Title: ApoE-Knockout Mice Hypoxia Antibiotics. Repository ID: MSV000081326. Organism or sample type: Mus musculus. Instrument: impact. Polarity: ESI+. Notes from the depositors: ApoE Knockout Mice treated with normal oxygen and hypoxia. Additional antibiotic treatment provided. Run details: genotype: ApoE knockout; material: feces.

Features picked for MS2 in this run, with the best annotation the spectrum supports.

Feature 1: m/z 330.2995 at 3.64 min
Big peaks [over 25%]:
107.0862 [C8H11+] 254.2806 264.2672 [C18H34N+] 282.2783 [C18H36NO+] 294.2792 [C19H36NO+] 300.2853
Mid-size peaks [5 to 25%]:
95.0847 [C7H11+] 130.0872 135.1179 240.2725 252.2677 [C17H34N+] 266.2817 270.2781 [C17H36NO+] 312.2909
Annotation: Composition C19H40NO3+; not identified further.

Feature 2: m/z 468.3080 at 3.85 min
Big peaks [over 25%]:
327.2887 [C20H39O3+]
Mid-size peaks [5 to 25%]:
85.1008 [C6H13+] 95.0848 [C7H11+] 98.9846 [H4O4P+] 155.0079 173.0191 184.0706 253.2543 293.3044 296.2917 328.2909 329.2924
Small peaks [up to 5%]:
142.0254 [C2H9NO4P+] 311.2654
Annotation: Composition C22H47NO7P+; not identified further. Class: Glycerophospholipids.

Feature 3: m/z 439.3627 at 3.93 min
Big peaks [over 25%]:
112.0870 [C5H10N3+] 116.0709 [C5H10NO2+] 158.0923 [C6H12N3O2+] 175.1194 [C6H15N4O2+] 266.2812 380.3156 [C23H42NO3+] 439.3639 [C24H47N4O3+ precursor]
Mid-size peaks [5 to 25%]:
109.1006 [C8H13+] 130.0976 [C5H12N3O+] 169.0269 313.2698 336.3231 381.3196 422.3338
Annotation: C24H47N4O3+; most likely C24H46N4O3 as [M+H]+. No structure assigned. Class: Carboxylic acids and derivatives.

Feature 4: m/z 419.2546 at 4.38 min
Big peaks [over 25%]:
98.9846 [H4O4P+] 155.0097 [C3H8O5P+]
Mid-size peaks [5 to 25%]:
93.0711 95.0860 [C7H11+] 97.1025 107.0863 [C8H11+] 109.1031 121.0990 125.0957 [C8H13O+] 135.1172 [C10H15+] 149.1335 156.0136 247.2397 265.2539
Annotation: Composition C21H40O6P+; not identified further. Class: Glycerophospholipids.

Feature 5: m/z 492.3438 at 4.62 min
Big peaks [over 25%]:
184.0742 320.3306 [C22H42N+]
Mid-size peaks [5 to 25%]:
98.9828 104.1071 [C5H14NO+] 111.1157 155.0090 321.3366 322.3272 324.3234 338.3426 [C22H44NO+] 339.3451 355.3194 [C22H43O3+] 474.3318 [C25H49NO5P+] 478.3309 [C24H49NO6P+]
Annotation: Composition C25H51NO6P+; not identified further. Class: Glycerophospholipids.

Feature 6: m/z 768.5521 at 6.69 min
Big peaks [over 25%]:
146.9819 184.0735 [C5H15NO4P+]
Mid-size peaks [5 to 25%]:
185.0778 563.5031 [C36H67O4+] 585.4833 586.4879 709.4709 768.5504 [C43H79NO8P+ precursor]
Small peaks [up to 5%]:
86.0965 164.9907 194.0561 564.5047 627.5314 710.4784
Annotation: Best ion formula, uncertain: C43H79NO8P+.

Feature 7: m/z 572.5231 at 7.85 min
Big peaks [over 25%]:
252.2677 [C17H34N+] 264.2678 [C18H34N+] 282.2788 [C18H36NO+] 300.2903 [C18H38NO2+] 554.5114 [C34H68NO4+]
Mid-size peaks [5 to 25%]:
114.0944 254.2504 265.2586 266.2581 283.2848 300.2519 [C17H34NO3+] 536.5099 537.4962 555.5143
Annotation: C34H70NO5+; most likely C34H69NO5 as [M+H]+. No structure assigned.
